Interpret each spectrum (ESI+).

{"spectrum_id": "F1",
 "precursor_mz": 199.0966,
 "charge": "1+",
 "peaks": [[121.065,999,"C8H9O+ (loss of C2H6O3)"],[95.086,439,"C7H11+"],[139.075,381,"C8H11O2+ (loss of C2H4O2)"],[93.070,321,"C7H9+"],[167.070,269,"C9H11O3+ (loss of CH4O)"],[149.060,225,"C9H9O2+ (loss of CH6O2)"],[125.060,184,"C7H9O2+ (loss of C3H6O2)"],[97.065,157,"C6H9O+"],[123.081,153],[181.086,140,"C10H13O3+ (loss of H2O)"],[111.081,127,"C7H11O+ (loss of C3H4O3)"],[99.045,108,"C5H7O2+"],[141.055,95,"C7H9O3+ (loss of C3H6O)"],[153.091,92,"C9H13O2+ (loss of CH2O2)"],[199.097,84,"precursor"],[129.091,68,"C7H13O2+ (loss of C3H2O2)"],[91.055,62,"C7H7+"],[107.086,60,"C8H11+ (loss of C2H4O4)"],[95.050,57,"C6H7O+"],[135.081,53],[79.055,52,"C6H7+"],[111.044,52,"C6H7O2+ (loss of C4H8O2)"],[185.081,48,"C9H13O4+ (loss of CH2)"],[121.101,45],[127.039,44,"C6H7O3+ (loss of C4H8O)"],[163.075,43,"C10H11O2+ (loss of 2 H2O)"],[83.050,42,"C5H7O+"],[137.096,42]]}
Call: The ion is C10H15O4+. Retention time: 4.6 min.

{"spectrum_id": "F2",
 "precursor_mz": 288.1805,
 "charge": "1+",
 "peaks": [[113.060,999,"C6H9O2+"],[169.122,340,"C10H17O2+"],[253.143,233,"C14H21O4+ (loss of H2O + NH3)"],[235.133,173,"C14H19O3+ (loss of 2 H2O + NH3)"],[123.117,116],[103.039,112,"C4H7O3+"],[123.081,111],[151.112,71,"C10H15O+"],[217.122,68,"C14H17O2+ (loss of H9NO3)"],[189.127,66,"C13H17O+ (loss of CH9NO4)"],[125.060,57,"C7H9O2+"],[271.154,55],[95.086,44,"C7H11+"],[111.081,40,"C7H11O+"]]}
Call: C14H26NO5+; most likely C14H22O5 as [M+NH4]+. No structure assigned. Retention time: 4.7 min.

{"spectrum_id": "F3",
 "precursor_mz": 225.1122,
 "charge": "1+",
 "peaks": [[165.091,999,"C10H13O2+ (loss of C2H4O2)"],[207.102,738,"C12H15O3+ (loss of H2O)"],[111.044,525,"C6H7O2+"],[161.096,406,"C11H13O+ (loss of CH2O2 + H2O)"],[179.107,397,"C11H15O2+ (loss of CH2O2)"],[147.080,344,"C10H11O+ (loss of C2H6O3)"],[95.050,335,"C6H7O+"],[123.081,313],[137.096,299],[189.091,227,"C12H13O2+ (loss of 2 H2O)"],[119.086,199,"C9H11+"],[151.112,191,"C10H15O+ (loss of C2H2O3)"],[125.060,186,"C7H9O2+"],[225.112,184,"precursor"],[183.102,171,"C10H15O3+ (loss of C2H2O)"],[113.060,162,"C6H9O2+"],[153.055,143,"C8H9O3+ (loss of C4H8O)"],[151.075,137,"C9H11O2+ (loss of C3H6O2)"],[175.075,125,"C11H11O2+ (loss of CH6O2)"],[109.102,124,"C8H13+"],[109.065,120,"C7H9O+"],[193.086,117,"C11H13O3+ (loss of CH4O)"],[95.086,116,"C7H11+"],[107.086,114,"C8H11+"],[145.101,113,"C11H13+ (loss of CH4O4)"],[121.065,103,"C8H9O+"],[133.101,102],[97.065,91,"C6H9O+"]]}
Call: The ion is C12H17O4+. Retention time: 4.7 min.

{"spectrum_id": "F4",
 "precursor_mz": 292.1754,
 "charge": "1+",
 "peaks": [[99.045,999,"C5H7O2+"],[97.065,679,"C6H9O+"],[109.065,338,"C7H9O+"],[169.086,313],[131.070,299,"C6H11O3+"],[157.086,279,"C8H13O3+"],[95.086,271,"C7H11+"],[123.081,231],[115.076,216,"C6H11O2+"],[139.075,172,"C8H11O2+"],[101.060,168,"C5H9O2+"],[257.138,146,"C13H21O5+ (loss of H2O + NH3)"],[171.102,125,"C9H15O3+"],[137.096,103],[111.044,97,"C6H7O2+"],[111.081,95,"C7H11O+"],[109.102,95,"C8H13+"],[121.101,90],[125.060,86,"C7H9O2+"],[275.149,84,"C13H23O6+ (loss of NH3)"],[127.076,83,"C7H11O2+"],[113.060,79,"C6H9O2+"],[167.070,76],[183.102,72,"C10H15O3+"],[81.070,68,"C6H9+"],[159.065,68,"C7H11O4+"],[93.070,62,"C7H9+"],[179.107,60,"C11H15O2+"]]}
Call: Tentative composition C13H26NO6+. Retention time: 4.6 min.

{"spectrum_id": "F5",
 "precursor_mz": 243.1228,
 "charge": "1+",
 "peaks": [[165.091,999,"C10H13O2+ (loss of C2H6O3)"],[123.081,977],[193.086,956,"C11H13O3+ (loss of CH6O2)"],[109.065,811,"C7H9O+"],[151.075,596,"C9H11O2+ (loss of C3H8O3)"],[147.080,523,"C10H11O+ (loss of C2H8O4)"],[183.102,488,"C10H15O3+ (loss of C2H4O2)"],[175.075,469,"C11H11O2+ (loss of CH8O3)"],[225.112,457,"C12H17O4+ (loss of H2O)"],[139.075,453,"C8H11O2+"],[169.086,430,"C9H13O3+ (loss of C3H6O2)"],[135.044,398],[137.096,385],[111.044,374,"C6H7O2+"],[179.107,356,"C11H15O2+ (loss of CH2O2 + H2O)"],[85.029,346,"C4H5O2+"],[207.102,333,"C12H15O3+ (loss of 2 H2O)"],[119.086,320,"C9H11+"],[97.065,251,"C6H9O+"],[141.091,227,"C8H13O2+"],[109.101,225,"C8H13+"],[167.070,209,"C9H11O3+ (loss of C3H8O2)"],[95.086,201,"C7H11+"],[121.101,190],[226.116,185],[79.055,182,"C6H7+"],[81.070,169,"C6H9+"],[208.105,152]]}
Call: C12H19O5+; most likely C12H18O5 as [M+H]+. No structure assigned. Retention time: 4.7 min.

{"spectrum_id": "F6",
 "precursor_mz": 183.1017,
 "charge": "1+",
 "peaks": [[123.081,999],[123.044,789,"C7H7O2+ (loss of C3H8O)"],[95.086,596,"C7H11+ (loss of C3H4O3)"],[137.096,334],[109.065,219,"C7H9O+ (loss of C3H6O2)"],[119.086,209,"C9H11+ (loss of CH2O2 + H2O)"],[165.091,185,"C10H13O2+ (loss of H2O)"],[109.102,130,"C8H13+ (loss of C2H2O3)"],[183.102,119,"precursor"],[113.060,90,"C6H9O2+ (loss of C4H6O)"],[93.070,88,"C7H9+ (loss of C3H6O3)"],[95.050,71],[125.060,70,"C7H9O2+ (loss of C3H6O)"],[147.081,68,"C10H11O+ (loss of 2 H2O)"],[105.070,59,"C8H9+ (loss of C2H6O3)"],[81.070,59,"C6H9+"],[107.086,56,"C8H11+ (loss of C2H4O3)"],[121.101,54],[151.039,49],[151.075,48,"C9H11O2+ (loss of CH4O)"],[141.091,45,"C8H13O2+ (loss of C2H2O)"],[81.034,42]]}
Call: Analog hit: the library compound | COc1ccc(OC)c(CCN)c1 | [M+H]+ | delta +0.9840 | +O -HN. 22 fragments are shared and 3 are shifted. Ion C10H15O3+, neutral C10H14O3. The formula is firmer than the structure. Possibly an in-source product of F5. Retention time: 4.6 min.

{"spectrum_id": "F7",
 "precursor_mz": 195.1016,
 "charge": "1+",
 "peaks": [[195.102,999,"precursor"],[135.081,295],[153.091,191,"C9H13O2+ (loss of C2H2O)"],[152.083,160,"C9H12O2+•"],[177.091,133,"C11H13O2+ (loss of H2O)"],[107.086,117,"C8H11+ (loss of C3H4O3)"],[149.096,95,"C10H13O+ (loss of CH2O2)"],[163.075,82,"C10H11O2+ (loss of CH4O)"],[157.050,62],[137.060,56,"C8H9O2+ (loss of C3H6O)"],[93.070,52,"C7H9+"],[155.070,47,"C8H11O3+ (loss of C3H4)"],[117.070,44,"C9H9+ (loss of C2H6O3)"],[111.081,39,"C7H11O+ (loss of C4H4O2)"],[121.101,39],[109.065,34,"C7H9O+ (loss of C4H6O2)"],[121.065,33,"C8H9O+ (loss of C3H6O2)"],[79.055,31,"C6H7+"],[91.055,29,"C7H7+"],[113.060,27,"C6H9O2+ (loss of C5H6O)"],[131.086,26,"C10H11+ (loss of CH2O2 + H2O)"],[137.096,26],[151.075,25,"C9H11O2+ (loss of C2H4O)"],[177.066,19],[99.045,19,"C5H7O2+ (loss of C6H8O)"],[105.070,19,"C8H9+ (loss of C3H6O3)"],[125.096,18],[95.050,17,"C6H7O+"]]}
Call: The ion is C11H15O3+. Retention time: 4.6 min.

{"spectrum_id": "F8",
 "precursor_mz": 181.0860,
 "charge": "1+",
 "peaks": [[121.065,999,"C8H9O+ (loss of C2H4O2)"],[135.081,192],[167.070,163,"C9H11O3+ (loss of CH2)"],[93.070,136,"C7H9+ (loss of C3H4O3)"],[121.101,134],[107.086,126,"C8H11+ (loss of C2H2O3)"],[123.081,93],[181.086,80,"precursor"],[111.044,66,"C6H7O2+ (loss of C4H6O)"],[91.055,65,"C7H7+ (loss of C3H6O3)"],[139.075,61,"C8H11O2+ (loss of C2H2O)"],[149.060,57,"C9H9O2+ (loss of CH4O)"],[122.073,56],[163.075,53,"C10H11O2+ (loss of H2O)"],[95.086,49,"C7H11+ (loss of C3H2O3)"]]}
Call: The ion is C10H13O3+. Retention time: 4.7 min.

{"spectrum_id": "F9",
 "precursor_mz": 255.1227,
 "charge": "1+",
 "peaks": [[111.044,999,"C6H7O2+"],[191.107,818,"C12H15O2+ (loss of CH2O2 + H2O)"],[219.102,600,"C13H15O3+ (loss of 2 H2O)"],[167.107,509,"C10H15O2+ (loss of C3H4O3)"],[177.091,461,"C11H13O2+ (loss of C2H6O3)"],[139.112,454,"C9H15O+"],[201.091,418,"C13H13O2+ (loss of 3 H2O)"],[123.081,380],[237.112,363,"C13H17O4+ (loss of H2O)"],[149.096,362,"C10H13O+"],[209.117,328,"C12H17O3+ (loss of CH2O2)"],[109.065,310,"C7H9O+"],[173.096,280,"C12H13O+ (loss of CH6O4)"],[255.122,223,"precursor"],[121.101,221],[159.081,200,"C11H11O+ (loss of C2H8O4)"],[151.075,196,"C9H11O2+"],[135.081,161],[195.102,152,"C11H15O3+ (loss of C2H4O2)"],[161.060,146,"C10H9O2+ (loss of C3H10O3)"],[107.086,140,"C8H11+"],[97.065,102,"C6H9O+"],[145.101,96,"C11H13+"],[163.112,95,"C11H15O+ (loss of C2H4O4)"],[163.076,87,"C10H11O2+ (loss of C3H8O3)"],[131.086,85,"C10H11+"],[113.060,82,"C6H9O2+"],[137.060,79,"C8H9O2+"]]}
Call: The ion is C13H19O5+. Retention time: 4.6 min.

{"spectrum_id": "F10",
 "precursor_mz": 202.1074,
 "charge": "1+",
 "peaks": [[111.044,999,"C6H7O2+ (loss of C3H9NO2)"],[135.044,876,"C8H7O2+ (loss of CH9NO2)"],[153.055,655,"C8H9O3+ (loss of CH7NO)"],[185.081,609,"C9H13O4+ (loss of NH3)"],[167.070,569,"C9H11O3+ (loss of H2O + NH3)"],[167.106,368],[139.075,310,"C8H11O2+ (loss of CH5NO2)"],[139.112,164],[125.060,121,"C7H9O2+ (loss of C2H7NO2)"],[143.070,120,"C7H11O3+ (loss of C2H5NO)"],[107.086,115,"C8H11+ (loss of CH5NO4)"],[79.055,102,"C6H7+"],[125.096,100],[107.049,96,"C7H7O+ (loss of C2H9NO3)"],[121.101,89],[185.116,87],[149.096,85],[171.065,71,"C8H11O4+ (loss of CH5N)"],[109.065,48,"C7H9O+ (loss of C2H7NO3)"]]}
Call: C9H16NO4+; most likely C9H12O4 as [M+NH4]+. No structure assigned. Retention time: 4.7 min.
Ranked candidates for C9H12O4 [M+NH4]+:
methyl 3-[5-(hydroxymethyl)furan-2-yl]propanoate, COC(=O)CCc1ccc(CO)o1: 8%
methyl 2-(2-methyl-4-methylidene-5-oxooxolan-2-yl)acetate, C=C1CC(C)(CC(=O)OC)OC1=O: 4%
methyl 2-[(2S,3R)-3-ethenyl-5-oxooxolan-2-yl]acetate, C=CC1CC(=O)OC1CC(=O)OC: 3%
other: 85%

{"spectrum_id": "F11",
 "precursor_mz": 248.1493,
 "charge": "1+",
 "peaks": [[213.112,999,"C11H17O4+ (loss of H2O + NH3)"],[107.086,896,"C8H11+"],[129.091,892,"C7H13O2+"],[195.102,746,"C11H15O3+ (loss of 2 H2O + NH3)"],[163.075,606,"C10H11O2+ (loss of CH11NO3)"],[135.080,594],[181.086,400,"C10H13O3+ (loss of CH9NO2)"],[199.096,379,"C10H15O4+ (loss of CH7NO)"],[167.107,352,"C10H15O2+ (loss of CH7NO3)"],[231.123,290,"C11H19O5+ (loss of NH3)"],[83.086,220,"C6H11+"],[125.096,214],[157.122,201,"C9H17O2+ (loss of C2H5NO3)"],[153.091,201,"C9H13O2+ (loss of C2H9NO3)"],[111.081,191,"C7H11O+"],[185.117,166,"C10H17O3+ (loss of CH5NO2)"],[141.091,116,"C8H13O2+"],[111.044,115,"C6H7O2+"],[141.055,95],[177.091,82,"C11H13O2+ (loss of H9NO3)"],[171.102,76,"C9H15O3+ (loss of C2H7NO2)"],[97.065,64,"C6H9O+"],[109.065,62,"C7H9O+"],[151.112,51,"C10H15O+ (loss of CH7NO4)"]]}
Call: C11H22NO5+; most likely C11H18O5 as [M+NH4]+. No structure assigned. Retention time: 4.6 min.

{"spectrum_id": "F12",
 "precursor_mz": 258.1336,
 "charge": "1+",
 "peaks": [[113.060,999,"C6H9O2+"],[123.081,614],[223.097,238,"C12H15O4+ (loss of H2O + NH3)"],[223.132,213],[177.091,184,"C11H13O2+ (loss of CH7NO3)"],[205.086,144,"C12H13O3+ (loss of 2 H2O + NH3)"],[241.107,121],[241.143,100],[111.044,97,"C6H7O2+"],[97.065,91,"C6H9O+"],[149.096,57,"C10H13O+"],[195.102,45,"C11H15O3+ (loss of CH5NO2)"],[181.086,44,"C10H13O3+ (loss of C2H7NO2)"],[121.101,43]]}
Call: The ion is C12H20NO5+. Retention time: 4.6 min.

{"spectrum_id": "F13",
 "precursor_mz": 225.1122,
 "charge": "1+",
 "peaks": [[165.091,999,"C10H13O2+ (loss of C2H4O2)"],[207.102,631,"C12H15O3+ (loss of H2O)"],[137.096,403],[123.081,383],[111.044,370,"C6H7O2+"],[179.107,360,"C11H15O2+ (loss of CH2O2)"],[147.081,310,"C10H11O+ (loss of C2H6O3)"],[161.096,305,"C11H13O+ (loss of CH2O2 + H2O)"],[113.060,300,"C6H9O2+"],[95.050,251,"C6H7O+"],[183.102,225,"C10H15O3+ (loss of C2H2O)"],[225.112,218,"precursor"],[119.086,214,"C9H11+"],[125.060,192,"C7H9O2+"],[109.102,184,"C8H13+"],[109.065,167,"C7H9O+"],[189.091,160,"C12H13O2+ (loss of 2 H2O)"],[153.055,133,"C8H9O3+ (loss of C4H8O)"],[151.112,126,"C10H15O+ (loss of C2H2O3)"],[151.075,121,"C9H11O2+ (loss of C3H6O2)"],[175.075,110,"C11H11O2+ (loss of CH6O2)"],[95.086,108,"C7H11+"],[107.086,104,"C8H11+"],[167.070,104,"C9H11O3+ (loss of C3H6O)"],[133.101,90],[105.070,90,"C8H9+"],[121.065,87,"C8H9O+"],[149.096,81,"C10H13O+ (loss of C2H4O3)"]]}
Call: The ion is C12H17O4+. Retention time: 4.6 min.

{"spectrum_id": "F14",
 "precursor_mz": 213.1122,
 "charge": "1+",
 "peaks": [[107.086,999,"C8H11+"],[135.081,859],[195.102,416,"C11H15O3+ (loss of H2O)"],[163.075,398,"C10H11O2+ (loss of CH6O2)"],[177.091,273,"C11H13O2+ (loss of 2 H2O)"],[113.060,219,"C6H9O2+"],[149.096,196,"C10H13O+ (loss of CH2O2 + H2O)"],[153.091,186,"C9H13O2+ (loss of C2H4O2)"],[111.081,164,"C7H11O+"],[109.065,144,"C7H9O+"],[111.044,136,"C6H7O2+"],[167.107,123,"C10H15O2+ (loss of CH2O2)"],[93.070,121,"C7H9+"],[181.086,121,"C10H13O3+ (loss of CH4O)"],[139.075,86,"C8H11O2+ (loss of C3H6O2)"],[121.101,85],[125.096,83],[117.070,76,"C9H9+ (loss of C2H8O4)"],[79.055,76,"C6H7+"],[97.065,75,"C6H9O+"],[91.055,74,"C7H7+"],[121.065,70,"C8H9O+ (loss of C3H8O3)"],[109.102,67,"C8H13+"],[155.070,63,"C8H11O3+ (loss of C3H6O)"],[213.112,59,"precursor"],[137.060,57,"C8H9O2+ (loss of C3H8O2)"],[123.081,55],[125.060,54,"C7H9O2+ (loss of C4H8O2)"]]}
Call: The ion is C11H17O4+. Retention time: 4.6 min.

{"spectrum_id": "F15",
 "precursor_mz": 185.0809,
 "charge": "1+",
 "peaks": [[135.044,999,"C8H7O2+ (loss of CH6O2)"],[111.044,609,"C6H7O2+ (loss of C3H6O2)"],[79.055,352,"C6H7+"],[153.055,351,"C8H9O3+ (loss of CH4O)"],[125.060,324,"C7H9O2+ (loss of C2H4O2)"],[107.050,292,"C7H7O+ (loss of C2H6O3)"],[97.065,125,"C6H9O+ (loss of C3H4O3)"],[139.075,115,"C8H11O2+ (loss of CH2O2)"],[107.086,109],[167.070,82,"C9H11O3+ (loss of H2O)"],[77.039,77],[109.065,73,"C7H9O+ (loss of C2H4O3)"],[167.107,72],[95.050,72],[121.101,61],[149.096,54],[185.081,52,"precursor"],[125.096,47],[171.065,45,"C8H11O4+ (loss of CH2)"]]}
Call: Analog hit: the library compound | COCC(=O)c1c(O)cc(O)cc1O | [M+H]+ | delta -13.9793 | +H2 -O. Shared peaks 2, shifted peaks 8. So [M+H]+ of C9H12O4. The formula is firmer than the structure. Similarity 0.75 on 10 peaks. Possibly an in-source product of F10. Retention time: 4.6 min.

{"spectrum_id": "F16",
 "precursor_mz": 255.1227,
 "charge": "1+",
 "peaks": [[111.044,999,"C6H7O2+"],[167.107,435,"C10H15O2+ (loss of C3H4O3)"],[139.112,152,"C9H15O+"],[121.101,147],[109.065,143,"C7H9O+"],[191.107,123,"C12H15O2+ (loss of CH2O2 + H2O)"],[149.096,115,"C10H13O+"],[219.102,113,"C13H15O3+ (loss of 2 H2O)"],[237.112,111,"C13H17O4+ (loss of H2O)"],[195.102,107,"C11H15O3+ (loss of C2H4O2)"],[123.081,104],[177.091,101,"C11H13O2+ (loss of C2H6O3)"],[209.117,92,"C12H17O3+ (loss of CH2O2)"],[123.117,92],[139.075,86,"C8H11O2+"],[173.096,80,"C12H13O+ (loss of CH6O4)"],[255.122,72,"precursor"],[135.081,71],[201.091,59,"C13H13O2+ (loss of 3 H2O)"],[107.086,51,"C8H11+"],[163.075,48,"C10H11O2+ (loss of C3H8O3)"],[181.086,47,"C10H13O3+ (loss of C3H6O2)"],[151.075,41,"C9H11O2+"],[93.070,40,"C7H9+"]]}
Call: The ion is C13H19O5+. Retention time: 4.7 min.

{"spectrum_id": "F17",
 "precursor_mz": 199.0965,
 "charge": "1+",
 "peaks": [[121.065,999,"C8H9O+ (loss of C2H6O3)"],[167.070,254,"C9H11O3+ (loss of CH4O)"],[125.060,193,"C7H9O2+ (loss of C3H6O2)"],[97.065,130,"C6H9O+"],[139.075,103,"C8H11O2+ (loss of C2H4O2)"],[93.070,96,"C7H9+"],[129.091,87,"C7H13O2+ (loss of C3H2O2)"],[111.081,70,"C7H11O+ (loss of C3H4O3)"],[181.086,65,"C10H13O3+ (loss of H2O)"],[123.081,64],[149.060,63,"C9H9O2+ (loss of CH6O2)"],[137.096,53],[107.086,53,"C8H11+ (loss of C2H4O4)"],[122.073,51],[95.086,46,"C7H11+"],[121.101,43]]}
Call: The ion is C10H15O4+. Retention time: 4.7 min.

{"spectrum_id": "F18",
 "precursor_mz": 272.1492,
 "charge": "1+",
 "peaks": [[111.044,999,"C6H7O2+"],[167.107,803,"C10H15O2+"],[255.123,357,"C13H19O5+ (loss of NH3)"],[209.117,193,"C12H17O3+ (loss of CH5NO2)"],[109.065,149,"C7H9O+"],[139.112,141,"C9H15O+"],[237.112,118,"C13H17O4+ (loss of H2O + NH3)"],[219.102,112,"C13H15O3+ (loss of 2 H2O + NH3)"],[121.101,100],[123.117,94],[191.107,67,"C12H15O2+ (loss of CH7NO3)"],[173.096,60,"C12H13O+ (loss of CH9NO4)"],[127.076,51,"C7H11O2+"],[149.096,45,"C10H13O+"],[145.086,40,"C7H13O3+"]]}
Call: C13H22NO5+; most likely C13H18O5 as [M+NH4]+. No structure assigned. Retention time: 4.7 min.

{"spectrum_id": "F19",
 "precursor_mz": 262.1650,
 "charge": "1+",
 "peaks": [[149.096,999,"C10H13O+"],[177.091,856,"C11H13O2+ (loss of CH11NO3)"],[167.107,821,"C10H15O2+ (loss of C2H9NO3)"],[227.128,739,"C12H19O4+ (loss of H2O + NH3)"],[143.107,715,"C8H15O2+"],[121.101,579],[131.070,572,"C6H11O3+"],[83.086,390,"C6H11+"],[209.117,336,"C12H17O3+ (loss of 2 H2O + NH3)"],[125.060,315,"C7H9O2+"],[117.055,294,"C5H9O3+"],[97.065,284,"C6H9O+"],[113.060,282,"C6H9O2+"],[99.045,229,"C5H7O2+"],[111.081,220,"C7H11O+"],[123.081,209],[181.122,169,"C11H17O2+ (loss of CH7NO3)"],[103.039,169,"C4H7O3+"],[107.086,168,"C8H11+"],[245.139,167,"C12H21O5+ (loss of NH3)"],[185.117,159,"C10H17O3+ (loss of C2H7NO2)"],[191.107,140,"C12H15O2+ (loss of H9NO3)"],[195.102,138,"C11H15O3+ (loss of CH9NO2)"],[139.075,114,"C8H11O2+"],[93.070,107,"C7H9+"],[109.065,107,"C7H9O+"],[137.096,105],[139.112,101,"C9H15O+"]]}
Call: The ion is C12H24NO5+. Retention time: 4.7 min.

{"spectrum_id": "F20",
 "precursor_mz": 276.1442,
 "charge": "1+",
 "peaks": [[83.050,999,"C5H7O+"],[113.060,996,"C6H9O2+"],[259.118,907,"C12H19O6+ (loss of NH3)"],[201.076,715,"C9H13O5+ (loss of C3H9NO)"],[97.065,619,"C6H9O+"],[127.039,563,"C6H7O3+"],[95.050,330,"C6H7O+"],[167.070,291,"C9H11O3+"],[209.117,254],[85.065,252,"C5H9O+"],[141.055,251,"C7H9O3+"],[99.045,219,"C5H7O2+"],[181.086,159,"C10H13O3+ (loss of C2H9NO3)"],[199.097,151,"C10H15O4+ (loss of C2H7NO2)"],[163.075,144,"C10H11O2+"],[213.112,136,"C11H17O4+ (loss of CH5NO2)"],[79.055,134,"C6H7+"],[241.107,127,"C12H17O5+ (loss of H2O + NH3)"],[185.081,123,"C9H13O4+ (loss of C3H9NO2)"],[123.044,122,"C7H7O2+"],[191.107,118],[135.081,117],[139.075,117,"C8H11O2+"],[111.081,107,"C7H11O+"],[101.060,91,"C5H9O2+"],[155.070,84,"C8H11O3+"],[123.081,82],[109.065,80,"C7H9O+"]]}
Call: The ion is C12H22NO6+. Retention time: 4.7 min.

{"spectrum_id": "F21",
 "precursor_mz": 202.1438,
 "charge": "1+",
 "peaks": [[167.107,999,"C10H15O2+ (loss of H2O + NH3)"],[135.044,383],[149.096,361,"C10H13O+ (loss of 2 H2O + NH3)"],[107.086,350,"C8H11+ (loss of C2H9NO3)"],[185.081,316],[153.055,305],[111.044,290,"C6H7O2+ (loss of C4H13NO)"],[167.070,192],[121.101,160],[139.112,129,"C9H15O+ (loss of CH5NO2)"],[125.060,121,"C7H9O2+ (loss of C3H11NO)"],[185.117,118,"C10H17O3+ (loss of NH3)"],[139.075,107,"C8H11O2+ (loss of C2H9NO)"],[109.065,99,"C7H9O+ (loss of C3H11NO2)"],[79.055,78,"C6H7+"],[107.050,64,"C7H7O+ (loss of C3H13NO2)"],[95.086,43,"C7H11+"]]}
Call: C10H20NO3+; most likely C10H16O3 as [M+NH4]+. No structure assigned. Class: Lactones. Retention time: 4.6 min.
Ranked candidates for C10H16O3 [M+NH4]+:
CC(=O)CCCCC1CCC(=O)O1 (in silico): 17%
CC(=O)CCC1CC(=O)OC1(C)C: 3%
6,6-dimethyl-5-(2-oxopropyl)oxan-2-one, CC(=O)CC1CCC(=O)OC1(C)C: 3%
other: 77%

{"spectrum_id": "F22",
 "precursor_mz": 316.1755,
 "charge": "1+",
 "peaks": [[193.122,999,"C12H17O2+"],[281.138,950],[263.128,811,"C15H19O4+ (loss of 2 H2O + NH3)"],[253.143,792,"C14H21O4+ (loss of CH5NO2)"],[299.148,720],[235.133,674,"C14H19O3+ (loss of CH7NO3)"],[217.122,614,"C14H17O2+ (loss of CH9NO4)"],[153.091,507,"C9H13O2+"],[245.117,450,"C15H17O3+ (loss of H9NO3)"],[109.065,439,"C7H9O+"],[175.112,424,"C12H15O+"],[147.117,327,"C11H15+"],[155.070,289,"C8H11O3+"],[101.060,264,"C5H9O2+"],[107.086,263,"C8H11+"],[127.076,249,"C7H11O2+"],[111.044,237,"C6H7O2+"],[189.128,153,"C13H17O+"],[177.091,138],[135.080,138],[203.107,132,"C13H15O2+"],[211.133,123,"C12H19O3+"],[195.102,121,"C11H15O3+"],[221.117,119,"C13H17O3+ (loss of C2H9NO3)"],[149.096,114,"C10H13O+"],[121.101,112],[199.112,112,"C14H15O+"],[151.112,105,"C10H15O+"]]}
Call: C15H26NO6+; most likely C15H22O6 as [M+NH4]+. No structure assigned. Retention time: 4.6 min.

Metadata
Source given for the study: environmental samples
Instrument: Q Exactive
Study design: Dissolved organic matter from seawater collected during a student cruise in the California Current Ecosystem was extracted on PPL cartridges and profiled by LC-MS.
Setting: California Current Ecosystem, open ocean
Extract: solid-phase extraction, PPL cartridge
Material: seawater dissolved organic matter
Data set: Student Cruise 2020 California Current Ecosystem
